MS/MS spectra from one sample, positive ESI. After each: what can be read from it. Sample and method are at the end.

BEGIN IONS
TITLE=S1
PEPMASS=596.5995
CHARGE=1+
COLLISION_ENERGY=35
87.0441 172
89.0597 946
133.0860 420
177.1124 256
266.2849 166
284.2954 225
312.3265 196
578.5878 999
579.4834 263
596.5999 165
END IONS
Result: Ion C38H78NO3+, likely [M+H]+ of C38H77NO3; structure open. tR 9.5 min.
Peaks:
  87.0441 = C4H7O2+
  266.2849 = C18H36N+
  284.2954 = C18H38NO+
  312.3265 = C20H42NO+
  578.5878 = C38H76NO2+ loss of H2O
  596.5999 = precursor

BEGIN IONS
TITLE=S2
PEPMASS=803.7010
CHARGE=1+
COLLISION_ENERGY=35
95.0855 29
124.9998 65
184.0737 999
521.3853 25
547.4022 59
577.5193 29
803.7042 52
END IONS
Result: Ion C46H96N2O6P+, likely [M+H]+ of C46H95N2O6P; structure open. Class: Sphingolipids. tR 9.6 min.
Peaks:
  124.9998 = C2H6O4P+
  184.0737 = C5H15NO4P+
  803.7042 = precursor

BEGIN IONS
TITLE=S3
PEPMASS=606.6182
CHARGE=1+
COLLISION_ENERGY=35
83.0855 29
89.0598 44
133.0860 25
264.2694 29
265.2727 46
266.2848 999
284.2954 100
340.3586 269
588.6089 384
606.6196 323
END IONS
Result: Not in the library, but it fragments like Cer 40:1;O2 offset by -15.9949 = -O. (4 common, 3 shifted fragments) So [M+H]+ of C40H79NO2. Likely change: one oxygen fewer (a deoxy form). The formula is firmer than the structure. tR 9.9 min.
Peaks:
  264.2694 = C18H34N+
  266.2848 = C18H36N+
  284.2954 = C18H38NO+
  340.3586 = C22H46NO+
  588.6089 = C40H78NO+ loss of H2O
  606.6196 = precursor

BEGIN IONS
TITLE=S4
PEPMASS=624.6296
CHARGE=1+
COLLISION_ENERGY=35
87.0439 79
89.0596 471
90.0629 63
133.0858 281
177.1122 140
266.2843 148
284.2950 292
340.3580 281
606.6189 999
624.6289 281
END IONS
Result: Ion C40H82NO3+, likely [M+H]+ of C40H81NO3; structure open. Class: Sphingolipids. tR 10.1 min.
Peaks:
  87.0439 = C4H7O2+
  266.2843 = C18H36N+
  284.2950 = C18H38NO+
  340.3580 = C22H46NO+
  606.6189 = C40H80NO2+ loss of H2O
  624.6289 = precursor

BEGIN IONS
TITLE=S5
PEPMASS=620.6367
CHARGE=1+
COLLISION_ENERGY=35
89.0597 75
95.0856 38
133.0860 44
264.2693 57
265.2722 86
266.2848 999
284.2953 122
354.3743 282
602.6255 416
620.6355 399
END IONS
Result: The ion is C41H82NO2+. Class: Sphingolipids. tR 10.2 min.
Peaks:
  264.2693 = C18H34N+
  266.2848 = C18H36N+
  284.2953 = C18H38NO+
  354.3743 = C23H48NO+
  602.6255 = C41H80NO+ loss of H2O
  620.6355 = precursor

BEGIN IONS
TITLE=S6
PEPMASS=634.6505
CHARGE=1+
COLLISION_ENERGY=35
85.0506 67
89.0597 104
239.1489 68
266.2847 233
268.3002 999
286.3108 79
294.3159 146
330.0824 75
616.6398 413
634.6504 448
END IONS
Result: Ion C42H84NO2+, likely [M+H]+ of C42H83NO2; structure open. tR 10.4 min.
Peaks:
  266.2847 = C18H36N+
  268.3002 = C18H38N+
  286.3108 = C18H40NO+
  294.3159 = C20H40N+
  616.6398 = C42H82NO+ loss of H2O
  634.6504 = precursor
Possible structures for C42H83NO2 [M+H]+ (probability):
  30% N-[(2S,3R)-3-hydroxyoctadecan-2-yl]tetracos-15-enamide, CCCCCCCCC=CCCCCCCCCCCCCCC(=O)NC(C)C(O)CCCCCCCCCCCCCCC
  3% CCCCCCCCC=CCCCCCCCCCCCCCC(=O)NCCCCCCCCCCCCCCCCCCO (in silico)
  67% other

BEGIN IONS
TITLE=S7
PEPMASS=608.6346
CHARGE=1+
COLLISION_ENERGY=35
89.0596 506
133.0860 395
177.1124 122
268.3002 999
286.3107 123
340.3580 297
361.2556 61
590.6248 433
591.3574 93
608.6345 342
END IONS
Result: Ion C40H82NO2+, likely [M+H]+ of C40H81NO2; structure open. tR 10.4 min.
Peaks:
  268.3002 = C18H38N+
  286.3107 = C18H40NO+
  340.3580 = C22H46NO+
  590.6248 = C40H80NO+ loss of H2O
  608.6345 = precursor
Possible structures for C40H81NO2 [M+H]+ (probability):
  17% N-[(2S,3R)-3-hydroxyoctadecan-2-yl]docosanamide, CCCCCCCCCCCCCCCCCCCCCC(=O)NC(C)C(O)CCCCCCCCCCCCCCC
  83% other

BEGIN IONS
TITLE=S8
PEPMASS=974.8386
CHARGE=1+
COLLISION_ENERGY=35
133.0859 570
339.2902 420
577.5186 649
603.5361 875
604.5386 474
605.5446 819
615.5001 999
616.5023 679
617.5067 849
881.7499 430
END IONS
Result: Ion C60H112NO8+, likely [M+NH4]+ of C60H108O8; structure open. tR 10.5 min.
Peaks:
  339.2902 = C21H39O3+
  577.5186 = C37H69O4+
  603.5361 = C39H71O4+
  615.5001 = C39H67O5+
Possible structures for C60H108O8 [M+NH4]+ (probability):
  47% Anhydrosorbitol trioleate, CCCCCCCCC=CCCCCCCCC(=O)OCC(OC(=O)CCCCCCCC=CCCCCCCCC)C1OCC(O)C1OC(=O)CCCCCCCC=CCCCCCCCC
  6% CCCCCCCCC=CCCCCCCCC(=O)OCC(O)C1OCC(OC(=O)CCCCCCCC=CCCCCCCCC)C1OC(=O)CCCCCCCC=CCCCCCCCC
  4% CCCCCCCCC=CCCCCCCCC(=O)OC(CO)C1OCC(OC(=O)CCCCCCCC=CCCCCCCCC)C1OC(=O)CCCCCCCC=CCCCCCCCC
  43% other

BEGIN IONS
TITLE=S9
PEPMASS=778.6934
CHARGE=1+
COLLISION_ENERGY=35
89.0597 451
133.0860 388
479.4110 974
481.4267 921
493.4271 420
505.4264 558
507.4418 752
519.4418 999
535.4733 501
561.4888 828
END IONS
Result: Ion C48H92NO6+, likely [M+NH4]+ of C48H88O6; structure open. Class: Glycerolipids. tR 11.3 min.
Peaks:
  479.4110 = C30H55O4+
  481.4267 = C30H57O4+
  493.4271 = C31H57O4+
  505.4264 = C32H57O4+
  507.4418 = C32H59O4+
  519.4418 = C33H59O4+
  535.4733 = C34H63O4+
  561.4888 = C36H65O4+

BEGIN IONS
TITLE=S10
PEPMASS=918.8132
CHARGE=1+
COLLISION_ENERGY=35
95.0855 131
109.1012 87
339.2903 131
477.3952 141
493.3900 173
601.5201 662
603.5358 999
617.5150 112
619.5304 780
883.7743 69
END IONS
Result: [M+NH4]+ of C57H104O7. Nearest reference: TG 54:3;O; the fit is partial. Compound class: triacylglycerol. tR 11.5 min.
Peaks:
  339.2903 = C21H39O3+
  477.3952 = C30H53O4+
  493.3900 = C30H53O5+
  601.5201 = C39H69O4+
  603.5358 = C39H71O4+
  617.5150 = C39H69O5+
  619.5304 = C39H71O5+

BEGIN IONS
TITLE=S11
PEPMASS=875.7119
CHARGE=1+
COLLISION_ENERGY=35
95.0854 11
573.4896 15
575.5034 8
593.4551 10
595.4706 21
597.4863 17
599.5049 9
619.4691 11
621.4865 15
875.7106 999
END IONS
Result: Best ion formula, uncertain: C55H96NaO6+. tR 11.7 min.
Peaks:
  95.0854 = C7H11+
  573.4896 = C37H65O4+
  599.5049 = C39H67O4+
  619.4691 = C39H64NaO4+
  875.7106 = precursor

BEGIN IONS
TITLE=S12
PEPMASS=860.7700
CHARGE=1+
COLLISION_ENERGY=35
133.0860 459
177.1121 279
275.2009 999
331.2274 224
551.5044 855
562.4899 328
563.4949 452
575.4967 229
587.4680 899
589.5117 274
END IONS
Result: Ion C54H102NO6+, likely [M+NH4]+ of C54H98O6; structure open. tR 11.8 min.
Peaks:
  275.2009 = C18H27O2+
  331.2274 = C21H31O3+
  551.5044 = C35H67O4+

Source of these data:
Source: Homo sapiens
Instrument: Obitrap ID-X Tribrid
Sample metadata: material: tibial bone; clinical group: deceased body donor; decomposition stage: Fresh; method: reversed-phase C18, positive ESI, lipidomics; time: 2-10 days (fresh, pre-placement)
Dataset: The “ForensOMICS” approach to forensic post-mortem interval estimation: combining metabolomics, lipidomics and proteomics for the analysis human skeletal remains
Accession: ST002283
